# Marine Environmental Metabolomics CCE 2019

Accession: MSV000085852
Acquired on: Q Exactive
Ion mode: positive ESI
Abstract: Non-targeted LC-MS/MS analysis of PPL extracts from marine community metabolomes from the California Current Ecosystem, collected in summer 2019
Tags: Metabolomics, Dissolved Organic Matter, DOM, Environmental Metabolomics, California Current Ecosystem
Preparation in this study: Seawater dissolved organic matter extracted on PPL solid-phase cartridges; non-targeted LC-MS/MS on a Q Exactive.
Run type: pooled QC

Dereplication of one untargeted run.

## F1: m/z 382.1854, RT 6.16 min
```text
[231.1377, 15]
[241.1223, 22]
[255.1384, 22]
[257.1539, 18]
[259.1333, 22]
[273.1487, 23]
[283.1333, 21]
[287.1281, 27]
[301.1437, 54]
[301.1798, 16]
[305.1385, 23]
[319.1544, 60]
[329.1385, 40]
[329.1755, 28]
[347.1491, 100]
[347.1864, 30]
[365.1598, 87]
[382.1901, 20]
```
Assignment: Likely formula C19H24O7 ([M+NH4]+, ion C19H28NO7+).
Assigned peaks: m/z 241.1223 C16H17O2+; m/z 255.1384 C17H19O2+; m/z 257.1539 C17H21O2+; m/z 259.1333 C16H19O3+; m/z 273.1487 C17H21O3+; m/z 283.1333 C18H19O3+ (CH9NO4 lost); m/z 287.1281 C17H19O4+ (C2H9NO3 lost); m/z 301.1437 C18H21O4+ (CH7NO3 lost); m/z 305.1385 C17H21O5+ (C2H7NO2 lost); m/z 319.1544 C18H23O5+ (CH5NO2 lost); m/z 329.1385 C19H21O5+ (2 H2O + NH3 lost); m/z 347.1491 C19H23O6+ (H2O + NH3 lost); m/z 365.1598 C19H25O7+ (NH3 lost); m/z 382.1901 precursor

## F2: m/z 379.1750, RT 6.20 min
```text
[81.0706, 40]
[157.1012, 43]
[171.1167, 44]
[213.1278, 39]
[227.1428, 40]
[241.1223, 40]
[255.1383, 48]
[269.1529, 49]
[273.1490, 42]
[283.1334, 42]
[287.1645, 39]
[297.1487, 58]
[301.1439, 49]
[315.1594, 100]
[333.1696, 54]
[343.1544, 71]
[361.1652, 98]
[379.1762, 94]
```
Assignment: Composition C20H27O7+; not identified further.
Assigned peaks: m/z 81.0706 C6H9+; m/z 171.1167 C13H15+; m/z 213.1278 C15H17O+; m/z 227.1428 C16H19O+; m/z 241.1223 C16H17O2+; m/z 255.1383 C17H19O2+; m/z 273.1490 C17H21O3+; m/z 283.1334 C18H19O3+ (C2H8O4 lost); m/z 287.1645 C18H23O3+ (C2H4O4 lost); m/z 297.1487 C19H21O3+ (CH6O4 lost); m/z 301.1439 C18H21O4+ (C2H6O3 lost); m/z 315.1594 C19H23O4+ (CH2O2 + H2O lost); m/z 343.1544 C20H23O5+ (2 H2O lost); m/z 361.1652 C20H25O6+ (H2O lost); m/z 379.1762 precursor

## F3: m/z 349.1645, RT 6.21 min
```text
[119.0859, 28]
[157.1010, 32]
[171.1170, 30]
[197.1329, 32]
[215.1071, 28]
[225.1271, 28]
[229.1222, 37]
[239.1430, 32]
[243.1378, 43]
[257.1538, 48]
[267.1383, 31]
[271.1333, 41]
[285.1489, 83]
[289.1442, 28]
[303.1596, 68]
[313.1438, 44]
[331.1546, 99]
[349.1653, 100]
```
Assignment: Composition C19H25O6+; not identified further.
Assigned peaks: m/z 119.0859 C9H11+; m/z 171.1170 C13H15+; m/z 197.1329 C15H17+; m/z 215.1071 C14H15O2+; m/z 229.1222 C15H17O2+; m/z 239.1430 C17H19O+; m/z 243.1378 C16H19O2+; m/z 257.1538 C17H21O2+ (C2H4O4 lost); m/z 267.1383 C18H19O2+ (CH6O4 lost); m/z 271.1333 C17H19O3+ (C2H6O3 lost); m/z 285.1489 C18H21O3+ (CH2O2 + H2O lost); m/z 289.1442 C17H21O4+ (C2H4O2 lost); m/z 303.1596 C18H23O4+ (CH2O2 lost); m/z 313.1438 C19H21O4+ (2 H2O lost); m/z 331.1546 C19H23O5+ (H2O lost); m/z 349.1653 precursor

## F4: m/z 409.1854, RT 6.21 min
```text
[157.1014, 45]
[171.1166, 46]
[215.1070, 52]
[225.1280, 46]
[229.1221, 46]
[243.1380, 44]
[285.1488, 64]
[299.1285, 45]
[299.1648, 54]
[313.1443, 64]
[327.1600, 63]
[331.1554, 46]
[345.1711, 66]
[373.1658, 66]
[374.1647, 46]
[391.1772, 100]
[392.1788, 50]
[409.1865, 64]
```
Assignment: Likely formula C21H28O8 ([M+H]+, ion C21H29O8+).
Assigned peaks: m/z 171.1166 C13H15+; m/z 215.1070 C14H15O2+; m/z 225.1280 C16H17O+; m/z 229.1221 C15H17O2+; m/z 243.1380 C16H19O2+; m/z 285.1488 C18H21O3+; m/z 299.1285 C18H19O4+; m/z 299.1648 C19H23O3+; m/z 313.1443 C19H21O4+ (C2H8O4 lost); m/z 327.1600 C20H23O4+ (CH6O4 lost); m/z 331.1554 C19H23O5+ (C2H6O3 lost); m/z 345.1711 C20H25O5+ (CH2O2 + H2O lost); m/z 373.1658 C21H25O6+ (2 H2O lost); m/z 391.1772 C21H27O7+ (H2O lost); m/z 409.1865 precursor

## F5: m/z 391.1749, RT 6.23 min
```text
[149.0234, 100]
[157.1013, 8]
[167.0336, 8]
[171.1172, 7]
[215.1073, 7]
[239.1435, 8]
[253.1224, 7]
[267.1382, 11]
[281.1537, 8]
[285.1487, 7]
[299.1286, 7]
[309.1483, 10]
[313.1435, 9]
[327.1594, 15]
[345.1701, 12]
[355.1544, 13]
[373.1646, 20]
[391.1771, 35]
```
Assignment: Composition C21H27O7+; not identified further.
Assigned peaks: m/z 149.0234 C8H5O3+; m/z 167.0336 C8H7O4+; m/z 171.1172 C13H15+; m/z 215.1073 C14H15O2+; m/z 239.1435 C17H19O+; m/z 253.1224 C17H17O2+; m/z 267.1382 C18H19O2+; m/z 281.1537 C19H21O2+; m/z 285.1487 C18H21O3+; m/z 299.1286 C18H19O4+ (C3H8O3 lost); m/z 313.1435 C19H21O4+ (C2H6O3 lost); m/z 327.1594 C20H23O4+ (CH2O2 + H2O lost); m/z 345.1701 C20H25O5+ (CH2O2 lost); m/z 355.1544 C21H23O5+ (2 H2O lost); m/z 373.1646 C21H25O6+ (H2O lost); m/z 391.1771 precursor

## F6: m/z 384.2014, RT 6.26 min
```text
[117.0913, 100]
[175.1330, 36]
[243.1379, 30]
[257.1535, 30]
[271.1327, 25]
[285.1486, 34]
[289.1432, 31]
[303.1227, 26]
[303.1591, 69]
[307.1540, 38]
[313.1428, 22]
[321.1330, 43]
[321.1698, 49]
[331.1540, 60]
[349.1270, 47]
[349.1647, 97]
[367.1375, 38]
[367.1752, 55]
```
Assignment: Likely formula C19H26O7 ([M+NH4]+, ion C19H30NO7+).
Assigned peaks: m/z 117.0913 C6H13O2+; m/z 175.1330 C9H19O3+; m/z 243.1379 C16H19O2+; m/z 257.1535 C17H21O2+; m/z 285.1486 C18H21O3+ (CH9NO4 lost); m/z 303.1227 C17H19O5+ (C2H11NO2 lost); m/z 303.1591 C18H23O4+ (CH7NO3 lost); m/z 307.1540 C17H23O5+ (C2H7NO2 lost); m/z 321.1698 C18H25O5+ (CH5NO2 lost); m/z 349.1647 C19H25O6+ (H2O + NH3 lost); m/z 367.1752 C19H27O7+ (NH3 lost)

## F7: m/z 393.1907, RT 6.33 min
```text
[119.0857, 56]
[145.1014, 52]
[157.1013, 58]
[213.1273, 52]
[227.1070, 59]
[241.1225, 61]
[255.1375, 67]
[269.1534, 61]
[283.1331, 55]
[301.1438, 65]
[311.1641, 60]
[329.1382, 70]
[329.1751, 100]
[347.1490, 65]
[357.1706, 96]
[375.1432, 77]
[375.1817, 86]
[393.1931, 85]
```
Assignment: Composition C21H29O7+; not identified further.
Assigned peaks: m/z 119.0857 C9H11+; m/z 213.1273 C15H17O+; m/z 227.1070 C15H15O2+; m/z 241.1225 C16H17O2+; m/z 283.1331 C18H19O3+; m/z 301.1438 C18H21O4+ (C3H8O3 lost); m/z 329.1751 C20H25O4+ (CH2O2 + H2O lost); m/z 347.1490 C19H23O6+ (C2H6O lost); m/z 357.1706 C21H25O5+ (2 H2O lost); m/z 375.1817 C21H27O6+ (H2O lost); m/z 393.1931 precursor

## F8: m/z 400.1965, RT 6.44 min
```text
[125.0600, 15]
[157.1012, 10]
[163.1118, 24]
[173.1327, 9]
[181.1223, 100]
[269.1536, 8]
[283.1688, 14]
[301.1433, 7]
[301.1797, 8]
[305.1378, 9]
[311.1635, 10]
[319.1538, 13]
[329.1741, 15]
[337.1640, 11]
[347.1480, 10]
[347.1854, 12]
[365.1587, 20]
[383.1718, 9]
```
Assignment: Likely formula C19H26O8 ([M+NH4]+, ion C19H30NO8+).
Assigned peaks: m/z 125.0600 C7H9O2+; m/z 163.1118 C11H15O+; m/z 173.1327 C13H17+; m/z 181.1223 C11H17O2+; m/z 269.1536 C18H21O2+; m/z 383.1718 C19H27O8+ (NH3 lost)

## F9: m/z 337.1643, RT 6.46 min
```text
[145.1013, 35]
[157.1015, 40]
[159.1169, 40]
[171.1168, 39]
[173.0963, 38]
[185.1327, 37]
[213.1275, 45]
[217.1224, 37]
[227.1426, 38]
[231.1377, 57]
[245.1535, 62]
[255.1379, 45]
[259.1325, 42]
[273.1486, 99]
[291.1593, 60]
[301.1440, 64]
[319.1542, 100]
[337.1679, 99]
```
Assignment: No annotation.

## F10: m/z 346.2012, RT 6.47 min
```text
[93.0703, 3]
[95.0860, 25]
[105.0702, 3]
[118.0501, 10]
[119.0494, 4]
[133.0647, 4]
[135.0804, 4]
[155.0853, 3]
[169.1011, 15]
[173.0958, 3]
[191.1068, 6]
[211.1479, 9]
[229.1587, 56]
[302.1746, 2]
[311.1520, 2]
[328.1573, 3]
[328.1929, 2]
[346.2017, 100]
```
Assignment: Composition C20H28NO4+; not identified further.
Assigned peaks: m/z 93.0703 C7H9+; m/z 95.0860 C7H11+; m/z 105.0702 C8H9+; m/z 118.0501 C4H8NO3+; m/z 119.0494 C8H7O+; m/z 133.0647 C9H9O+; m/z 135.0804 C9H11O+; m/z 155.0853 C12H11+; m/z 169.1011 C13H13+; m/z 173.0958 C12H13O+; m/z 191.1068 C12H15O2+; m/z 211.1479 C16H19+; m/z 229.1587 C16H21O+; m/z 346.2017 precursor

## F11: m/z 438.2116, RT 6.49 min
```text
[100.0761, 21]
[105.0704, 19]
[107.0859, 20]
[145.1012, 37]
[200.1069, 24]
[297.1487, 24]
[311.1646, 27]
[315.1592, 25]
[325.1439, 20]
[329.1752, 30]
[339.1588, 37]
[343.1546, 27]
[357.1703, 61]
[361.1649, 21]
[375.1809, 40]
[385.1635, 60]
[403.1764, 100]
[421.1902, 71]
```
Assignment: Composition C22H32NO8+; not identified further.
Assigned peaks: m/z 105.0704 C8H9+; m/z 107.0859 C8H11+; m/z 200.1069 C13H14NO+; m/z 297.1487 C19H21O3+; m/z 311.1646 C20H23O3+; m/z 315.1592 C19H23O4+; m/z 325.1439 C20H21O4+; m/z 329.1752 C20H25O4+; m/z 343.1546 C20H23O5+ (C2H9NO3 lost); m/z 357.1703 C21H25O5+ (CH7NO3 lost); m/z 361.1649 C20H25O6+ (C2H7NO2 lost); m/z 375.1809 C21H27O6+ (CH5NO2 lost); m/z 403.1764 C22H27O7+ (H2O + NH3 lost)

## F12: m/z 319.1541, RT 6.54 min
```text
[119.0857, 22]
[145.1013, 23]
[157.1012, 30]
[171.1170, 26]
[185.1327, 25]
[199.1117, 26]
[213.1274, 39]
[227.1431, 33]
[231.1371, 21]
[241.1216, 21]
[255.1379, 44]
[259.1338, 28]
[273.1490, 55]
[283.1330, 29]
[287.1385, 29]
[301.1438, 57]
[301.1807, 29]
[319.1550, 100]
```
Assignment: Composition C18H23O5+; not identified further. Possibly formed in the source.
Assigned peaks: m/z 119.0857 C9H11+; m/z 171.1170 C13H15+; m/z 185.1327 C14H17+; m/z 199.1117 C14H15O+; m/z 213.1274 C15H17O+; m/z 227.1431 C16H19O+ (C2H4O4 lost); m/z 255.1379 C17H19O2+ (CH2O2 + H2O lost); m/z 259.1338 C16H19O3+ (C2H4O2 lost); m/z 273.1490 C17H21O3+ (CH2O2 lost); m/z 283.1330 C18H19O3+ (2 H2O lost); m/z 301.1438 C18H21O4+ (H2O lost); m/z 319.1550 precursor

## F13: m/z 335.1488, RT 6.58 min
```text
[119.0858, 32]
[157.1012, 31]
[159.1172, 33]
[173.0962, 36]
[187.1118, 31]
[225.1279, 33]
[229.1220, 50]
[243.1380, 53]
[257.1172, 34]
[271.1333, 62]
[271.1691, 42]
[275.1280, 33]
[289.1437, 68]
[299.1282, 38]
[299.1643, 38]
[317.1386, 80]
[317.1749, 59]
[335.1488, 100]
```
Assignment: Composition C18H23O6+; not identified further.
Assigned peaks: m/z 119.0858 C9H11+; m/z 159.1172 C12H15+; m/z 173.0962 C12H13O+; m/z 187.1118 C13H15O+; m/z 225.1279 C16H17O+; m/z 243.1380 C16H19O2+ (C2H4O4 lost); m/z 257.1172 C16H17O3+ (C2H6O3 lost); m/z 271.1333 C17H19O3+ (CH2O2 + H2O lost); m/z 275.1280 C16H19O4+ (C2H4O2 lost); m/z 289.1437 C17H21O4+ (CH2O2 lost); m/z 299.1282 C18H19O4+ (2 H2O lost); m/z 317.1386 C18H21O5+ (H2O lost); m/z 335.1488 precursor

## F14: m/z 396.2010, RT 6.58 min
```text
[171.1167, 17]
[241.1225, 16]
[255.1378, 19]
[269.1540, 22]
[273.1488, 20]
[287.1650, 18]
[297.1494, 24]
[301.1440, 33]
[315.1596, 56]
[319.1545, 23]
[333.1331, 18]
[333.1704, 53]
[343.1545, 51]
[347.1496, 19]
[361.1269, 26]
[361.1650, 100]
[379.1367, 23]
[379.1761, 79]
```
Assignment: Likely formula C20H26O7 ([M+NH4]+, ion C20H30NO7+).
Assigned peaks: m/z 171.1167 C13H15+; m/z 255.1378 C17H19O2+; m/z 269.1540 C18H21O2+; m/z 273.1488 C17H21O3+; m/z 287.1650 C18H23O3+; m/z 297.1494 C19H21O3+ (CH9NO4 lost); m/z 301.1440 C18H21O4+ (C2H9NO3 lost); m/z 315.1596 C19H23O4+ (CH7NO3 lost); m/z 319.1545 C18H23O5+ (C2H7NO2 lost); m/z 333.1704 C19H25O5+ (CH5NO2 lost); m/z 343.1545 C20H23O5+ (2 H2O + NH3 lost); m/z 347.1496 C19H23O6+ (CH7NO lost); m/z 361.1650 C20H25O6+ (H2O + NH3 lost); m/z 379.1761 C20H27O7+ (NH3 lost)

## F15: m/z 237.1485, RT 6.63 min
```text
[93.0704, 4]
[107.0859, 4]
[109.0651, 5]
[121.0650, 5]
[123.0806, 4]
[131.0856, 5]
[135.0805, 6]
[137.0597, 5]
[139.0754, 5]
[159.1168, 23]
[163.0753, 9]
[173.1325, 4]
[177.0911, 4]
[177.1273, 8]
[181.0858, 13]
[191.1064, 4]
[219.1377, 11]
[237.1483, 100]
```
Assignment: Likely formula C14H20O3 ([M+H]+, ion C14H21O3+).
Assigned peaks: m/z 93.0704 C7H9+; m/z 107.0859 C8H11+; m/z 109.0651 C7H9O+; m/z 121.0650 C8H9O+; m/z 123.0806 C8H11O+; m/z 131.0856 C10H11+; m/z 135.0805 C9H11O+; m/z 137.0597 C8H9O2+; m/z 139.0754 C8H11O2+ (C6H10O lost); m/z 159.1168 C12H15+ (C2H6O3 lost); m/z 163.0753 C10H11O2+ (C4H10O lost); m/z 173.1325 C13H17+ (CH2O2 + H2O lost); m/z 177.0911 C11H13O2+ (C3H8O lost); m/z 177.1273 C12H17O+ (C2H4O2 lost); m/z 181.0858 C10H13O3+ (C4H8 lost); m/z 191.1064 C12H15O2+ (C2H6O lost); m/z 219.1377 C14H19O2+ (H2O lost); m/z 237.1483 precursor

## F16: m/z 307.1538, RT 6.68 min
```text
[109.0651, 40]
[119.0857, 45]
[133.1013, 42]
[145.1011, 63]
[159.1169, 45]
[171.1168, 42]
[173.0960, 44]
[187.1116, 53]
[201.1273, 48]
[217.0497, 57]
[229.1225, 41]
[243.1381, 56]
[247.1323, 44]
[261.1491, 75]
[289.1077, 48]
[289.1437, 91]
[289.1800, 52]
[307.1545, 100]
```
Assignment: Composition C17H23O5+; not identified further. Possibly formed in the source.
Assigned peaks: m/z 109.0651 C7H9O+; m/z 119.0857 C9H11+; m/z 159.1169 C12H15+; m/z 171.1168 C13H15+; m/z 173.0960 C12H13O+; m/z 187.1116 C13H15O+; m/z 201.1273 C14H17O+; m/z 229.1225 C15H17O2+ (C2H6O3 lost); m/z 243.1381 C16H19O2+ (CH2O2 + H2O lost); m/z 261.1491 C16H21O3+ (CH2O2 lost); m/z 289.1437 C17H21O4+ (H2O lost); m/z 307.1545 precursor

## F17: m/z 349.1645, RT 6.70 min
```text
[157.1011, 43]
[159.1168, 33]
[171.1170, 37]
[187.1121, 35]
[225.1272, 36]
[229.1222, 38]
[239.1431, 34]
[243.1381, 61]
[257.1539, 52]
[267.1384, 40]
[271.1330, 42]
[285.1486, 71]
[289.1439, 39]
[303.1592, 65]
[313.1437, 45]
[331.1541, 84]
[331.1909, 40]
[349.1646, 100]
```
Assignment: Composition C19H25O6+; not identified further.
Assigned peaks: m/z 159.1168 C12H15+; m/z 171.1170 C13H15+; m/z 187.1121 C13H15O+; m/z 225.1272 C16H17O+; m/z 229.1222 C15H17O2+; m/z 239.1431 C17H19O+; m/z 243.1381 C16H19O2+; m/z 257.1539 C17H21O2+ (C2H4O4 lost); m/z 267.1384 C18H19O2+ (CH6O4 lost); m/z 271.1330 C17H19O3+ (C2H6O3 lost); m/z 285.1486 C18H21O3+ (CH2O2 + H2O lost); m/z 289.1439 C17H21O4+ (C2H4O2 lost); m/z 303.1592 C18H23O4+ (CH2O2 lost); m/z 313.1437 C19H21O4+ (2 H2O lost); m/z 331.1541 C19H23O5+ (H2O lost); m/z 349.1646 precursor

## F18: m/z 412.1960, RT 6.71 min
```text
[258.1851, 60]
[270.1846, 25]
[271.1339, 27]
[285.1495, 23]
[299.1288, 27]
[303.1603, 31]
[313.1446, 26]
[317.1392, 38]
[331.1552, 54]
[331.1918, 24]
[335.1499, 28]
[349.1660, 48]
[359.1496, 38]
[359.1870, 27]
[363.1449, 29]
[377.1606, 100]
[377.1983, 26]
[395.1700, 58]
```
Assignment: Composition C20H30NO8+; not identified further.
Assigned peaks: m/z 258.1851 C17H24NO+; m/z 271.1339 C17H19O3+; m/z 285.1495 C18H21O3+; m/z 299.1288 C18H19O4+; m/z 303.1603 C18H23O4+; m/z 313.1446 C19H21O4+ (CH9NO4 lost); m/z 317.1392 C18H21O5+ (C2H9NO3 lost); m/z 331.1552 C19H23O5+ (CH7NO3 lost); m/z 335.1499 C18H23O6+ (C2H7NO2 lost); m/z 349.1660 C19H25O6+ (CH5NO2 lost); m/z 359.1496 C20H23O6+ (2 H2O + NH3 lost); m/z 363.1449 C19H23O7+ (CH7NO lost); m/z 377.1606 C20H25O7+ (H2O + NH3 lost)

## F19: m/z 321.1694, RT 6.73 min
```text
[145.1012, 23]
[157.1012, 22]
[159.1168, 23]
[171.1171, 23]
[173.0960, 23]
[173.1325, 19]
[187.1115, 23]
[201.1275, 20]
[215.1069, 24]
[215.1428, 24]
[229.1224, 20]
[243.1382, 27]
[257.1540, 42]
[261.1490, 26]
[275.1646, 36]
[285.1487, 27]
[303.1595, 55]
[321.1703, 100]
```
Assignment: Composition C18H25O5+; not identified further.
Assigned peaks: m/z 159.1168 C12H15+; m/z 171.1171 C13H15+; m/z 173.0960 C12H13O+; m/z 173.1325 C13H17+; m/z 187.1115 C13H15O+; m/z 201.1275 C14H17O+; m/z 215.1069 C14H15O2+; m/z 215.1428 C15H19O+; m/z 229.1224 C15H17O2+ (C3H8O3 lost); m/z 243.1382 C16H19O2+ (C2H6O3 lost); m/z 257.1540 C17H21O2+ (CH2O2 + H2O lost); m/z 261.1490 C16H21O3+ (C2H4O2 lost); m/z 275.1646 C17H23O3+ (CH2O2 lost); m/z 285.1487 C18H21O3+ (2 H2O lost); m/z 303.1595 C18H23O4+ (H2O lost); m/z 321.1703 precursor

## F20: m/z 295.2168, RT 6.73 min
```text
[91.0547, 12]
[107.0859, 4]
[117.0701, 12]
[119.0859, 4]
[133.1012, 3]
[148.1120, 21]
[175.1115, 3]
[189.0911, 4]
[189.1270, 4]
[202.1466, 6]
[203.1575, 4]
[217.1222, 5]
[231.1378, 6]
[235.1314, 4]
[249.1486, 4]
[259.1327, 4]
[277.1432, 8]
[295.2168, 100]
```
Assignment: Composition C20H27N2+; not identified further.
Assigned peaks: m/z 91.0547 C7H7+; m/z 107.0859 C8H11+; m/z 117.0701 C9H9+; m/z 119.0859 C9H11+; m/z 148.1120 C10H14N+; m/z 202.1466 C13H18N2+•; m/z 295.2168 precursor

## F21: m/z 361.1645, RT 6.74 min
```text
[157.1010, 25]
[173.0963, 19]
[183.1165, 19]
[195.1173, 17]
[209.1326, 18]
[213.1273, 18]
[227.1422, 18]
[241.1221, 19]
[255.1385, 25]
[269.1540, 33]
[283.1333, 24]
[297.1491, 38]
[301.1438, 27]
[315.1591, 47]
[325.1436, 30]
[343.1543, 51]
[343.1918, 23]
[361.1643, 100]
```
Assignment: Composition C20H25O6+; not identified further.
Assigned peaks: m/z 173.0963 C12H13O+; m/z 183.1165 C14H15+; m/z 195.1173 C15H15+; m/z 209.1326 C16H17+; m/z 213.1273 C15H17O+; m/z 241.1221 C16H17O2+; m/z 255.1385 C17H19O2+; m/z 269.1540 C18H21O2+ (C2H4O4 lost); m/z 283.1333 C18H19O3+ (C2H6O3 lost); m/z 297.1491 C19H21O3+ (CH2O2 + H2O lost); m/z 301.1438 C18H21O4+ (C2H4O2 lost); m/z 315.1591 C19H23O4+ (CH2O2 lost); m/z 325.1436 C20H21O4+ (2 H2O lost); m/z 343.1543 C20H23O5+ (H2O lost); m/z 361.1643 precursor

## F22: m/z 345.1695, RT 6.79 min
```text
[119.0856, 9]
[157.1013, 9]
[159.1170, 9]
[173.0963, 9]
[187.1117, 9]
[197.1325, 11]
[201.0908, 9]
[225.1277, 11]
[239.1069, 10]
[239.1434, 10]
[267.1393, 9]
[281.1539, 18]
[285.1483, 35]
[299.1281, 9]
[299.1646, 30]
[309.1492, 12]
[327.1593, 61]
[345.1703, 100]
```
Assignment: Composition C20H25O5+; not identified further.
Assigned peaks: m/z 119.0856 C9H11+; m/z 159.1170 C12H15+; m/z 173.0963 C12H13O+; m/z 187.1117 C13H15O+; m/z 197.1325 C15H17+; m/z 201.0908 C13H13O2+; m/z 225.1277 C16H17O+; m/z 239.1069 C16H15O2+; m/z 239.1434 C17H19O+; m/z 267.1393 C18H19O2+ (C2H6O3 lost); m/z 281.1539 C19H21O2+ (CH2O2 + H2O lost); m/z 299.1281 C18H19O4+ (C2H6O lost); m/z 299.1646 C19H23O3+ (CH2O2 lost); m/z 309.1492 C20H21O3+ (2 H2O lost); m/z 327.1593 C20H23O4+ (H2O lost); m/z 345.1703 precursor

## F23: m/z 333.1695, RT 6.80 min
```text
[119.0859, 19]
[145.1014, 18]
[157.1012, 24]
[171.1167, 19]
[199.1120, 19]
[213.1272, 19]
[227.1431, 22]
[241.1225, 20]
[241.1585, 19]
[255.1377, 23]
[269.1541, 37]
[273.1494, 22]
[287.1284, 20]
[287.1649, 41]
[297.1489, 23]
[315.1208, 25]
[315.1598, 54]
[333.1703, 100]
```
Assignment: Composition C19H25O5+; not identified further.
Assigned peaks: m/z 119.0859 C9H11+; m/z 171.1167 C13H15+; m/z 199.1120 C14H15O+; m/z 213.1272 C15H17O+; m/z 227.1431 C16H19O+; m/z 241.1225 C16H17O2+ (C3H8O3 lost); m/z 241.1585 C17H21O+ (C2H4O4 lost); m/z 269.1541 C18H21O2+ (CH2O2 + H2O lost); m/z 273.1494 C17H21O3+ (C2H4O2 lost); m/z 287.1284 C17H19O4+ (C2H6O lost); m/z 287.1649 C18H23O3+ (CH2O2 lost); m/z 297.1489 C19H21O3+ (2 H2O lost); m/z 315.1598 C19H23O4+ (H2O lost); m/z 333.1703 precursor

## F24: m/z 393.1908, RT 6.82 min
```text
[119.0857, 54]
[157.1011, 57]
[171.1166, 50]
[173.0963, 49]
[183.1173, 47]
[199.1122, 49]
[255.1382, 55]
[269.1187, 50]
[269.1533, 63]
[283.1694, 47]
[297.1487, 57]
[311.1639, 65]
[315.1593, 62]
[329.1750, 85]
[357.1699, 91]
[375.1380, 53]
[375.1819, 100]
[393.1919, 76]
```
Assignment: Composition C21H29O7+; not identified further.
Assigned peaks: m/z 119.0857 C9H11+; m/z 171.1166 C13H15+; m/z 173.0963 C12H13O+; m/z 183.1173 C14H15+; m/z 199.1122 C14H15O+; m/z 255.1382 C17H19O2+; m/z 283.1694 C19H23O2+; m/z 297.1487 C19H21O3+ (C2H8O4 lost); m/z 315.1593 C19H23O4+ (C2H6O3 lost); m/z 329.1750 C20H25O4+ (CH2O2 + H2O lost); m/z 357.1699 C21H25O5+ (2 H2O lost); m/z 375.1819 C21H27O6+ (H2O lost); m/z 393.1919 precursor

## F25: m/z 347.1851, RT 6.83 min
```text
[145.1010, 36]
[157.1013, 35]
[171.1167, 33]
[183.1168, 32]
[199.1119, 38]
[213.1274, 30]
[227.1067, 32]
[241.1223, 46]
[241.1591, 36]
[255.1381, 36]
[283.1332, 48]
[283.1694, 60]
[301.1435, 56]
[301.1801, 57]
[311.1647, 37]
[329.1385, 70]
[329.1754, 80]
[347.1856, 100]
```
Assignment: Composition C20H27O5+; not identified further.
Assigned peaks: m/z 171.1167 C13H15+; m/z 183.1168 C14H15+; m/z 199.1119 C14H15O+; m/z 213.1274 C15H17O+; m/z 227.1067 C15H15O2+; m/z 241.1223 C16H17O2+; m/z 241.1591 C17H21O+; m/z 255.1381 C17H19O2+ (C3H8O3 lost); m/z 283.1332 C18H19O3+ (C2H8O2 lost); m/z 283.1694 C19H23O2+ (CH2O2 + H2O lost); m/z 301.1435 C18H21O4+ (C2H6O lost); m/z 301.1801 C19H25O3+ (CH2O2 lost); m/z 311.1647 C20H23O3+ (2 H2O lost); m/z 329.1754 C20H25O4+ (H2O lost); m/z 347.1856 precursor

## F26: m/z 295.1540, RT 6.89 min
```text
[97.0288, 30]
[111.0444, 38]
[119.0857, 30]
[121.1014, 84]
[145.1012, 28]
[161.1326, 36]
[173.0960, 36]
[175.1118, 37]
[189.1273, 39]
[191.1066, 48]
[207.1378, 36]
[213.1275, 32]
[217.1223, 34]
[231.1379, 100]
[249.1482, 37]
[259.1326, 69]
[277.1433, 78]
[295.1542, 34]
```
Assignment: Likely formula C16H22O5 ([M+H]+, ion C16H23O5+).
Assigned peaks: m/z 97.0288 C5H5O2+; m/z 111.0444 C6H7O2+; m/z 119.0857 C9H11+; m/z 121.1014 C9H13+; m/z 161.1326 C12H17+; m/z 173.0960 C12H13O+; m/z 175.1118 C12H15O+; m/z 189.1273 C13H17O+; m/z 191.1066 C12H15O2+; m/z 207.1378 C13H19O2+ (C3H4O3 lost); m/z 213.1275 C15H17O+ (CH6O4 lost); m/z 217.1223 C14H17O2+ (C2H6O3 lost); m/z 231.1379 C15H19O2+ (CH2O2 + H2O lost); m/z 277.1433 C16H21O4+ (H2O lost); m/z 295.1542 precursor

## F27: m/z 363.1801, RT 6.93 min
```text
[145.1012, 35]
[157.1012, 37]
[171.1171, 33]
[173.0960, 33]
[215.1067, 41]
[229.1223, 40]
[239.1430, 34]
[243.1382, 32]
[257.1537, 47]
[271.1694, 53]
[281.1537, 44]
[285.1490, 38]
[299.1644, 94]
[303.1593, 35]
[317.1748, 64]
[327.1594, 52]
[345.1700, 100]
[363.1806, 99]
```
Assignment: Composition C20H27O6+; not identified further.
Assigned peaks: m/z 171.1171 C13H15+; m/z 173.0960 C12H13O+; m/z 215.1067 C14H15O2+; m/z 229.1223 C15H17O2+; m/z 239.1430 C17H19O+; m/z 243.1382 C16H19O2+; m/z 257.1537 C17H21O2+; m/z 271.1694 C18H23O2+ (C2H4O4 lost); m/z 281.1537 C19H21O2+ (CH6O4 lost); m/z 285.1490 C18H21O3+ (C2H6O3 lost); m/z 299.1644 C19H23O3+ (CH2O2 + H2O lost); m/z 303.1593 C18H23O4+ (C2H4O2 lost); m/z 317.1748 C19H25O4+ (CH2O2 lost); m/z 327.1594 C20H23O4+ (2 H2O lost); m/z 345.1700 C20H25O5+ (H2O lost); m/z 363.1806 precursor

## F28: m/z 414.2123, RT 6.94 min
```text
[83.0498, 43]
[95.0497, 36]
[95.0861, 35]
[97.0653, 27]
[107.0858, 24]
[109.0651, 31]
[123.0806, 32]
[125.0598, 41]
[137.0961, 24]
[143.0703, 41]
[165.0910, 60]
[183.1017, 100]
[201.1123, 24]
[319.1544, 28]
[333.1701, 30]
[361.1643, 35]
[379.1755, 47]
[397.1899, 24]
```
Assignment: Likely formula C20H28O8 ([M+NH4]+, ion C20H32NO8+).
Assigned peaks: m/z 83.0498 C5H7O+; m/z 95.0497 C6H7O+; m/z 95.0861 C7H11+; m/z 97.0653 C6H9O+; m/z 107.0858 C8H11+; m/z 109.0651 C7H9O+; m/z 123.0806 C8H11O+; m/z 125.0598 C7H9O2+; m/z 137.0961 C9H13O+; m/z 143.0703 C7H11O3+; m/z 165.0910 C10H13O2+; m/z 183.1017 C10H15O3+; m/z 201.1123 C10H17O4+; m/z 319.1544 C18H23O5+ (C2H9NO3 lost); m/z 333.1701 C19H25O5+ (CH7NO3 lost); m/z 379.1755 C20H27O7+ (H2O + NH3 lost)

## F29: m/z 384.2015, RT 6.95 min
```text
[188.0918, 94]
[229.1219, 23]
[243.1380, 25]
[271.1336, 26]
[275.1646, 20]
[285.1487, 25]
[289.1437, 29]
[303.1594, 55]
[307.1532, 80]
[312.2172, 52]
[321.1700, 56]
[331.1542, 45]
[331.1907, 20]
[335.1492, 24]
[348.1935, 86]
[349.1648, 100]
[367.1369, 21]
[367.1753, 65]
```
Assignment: Composition C19H30NO7+; not identified further.
Assigned peaks: m/z 188.0918 C8H14NO4+; m/z 243.1380 C16H19O2+; m/z 271.1336 C17H19O3+; m/z 275.1646 C17H23O3+; m/z 285.1487 C18H21O3+ (CH9NO4 lost); m/z 289.1437 C17H21O4+ (C2H9NO3 lost); m/z 303.1594 C18H23O4+ (CH7NO3 lost); m/z 312.2172 C17H30NO4+ (C2O3 lost); m/z 321.1700 C18H25O5+ (CH5NO2 lost); m/z 331.1542 C19H23O5+ (2 H2O + NH3 lost); m/z 335.1492 C18H23O6+ (CH7NO lost); m/z 349.1648 C19H25O6+ (H2O + NH3 lost); m/z 367.1753 C19H27O7+ (NH3 lost)
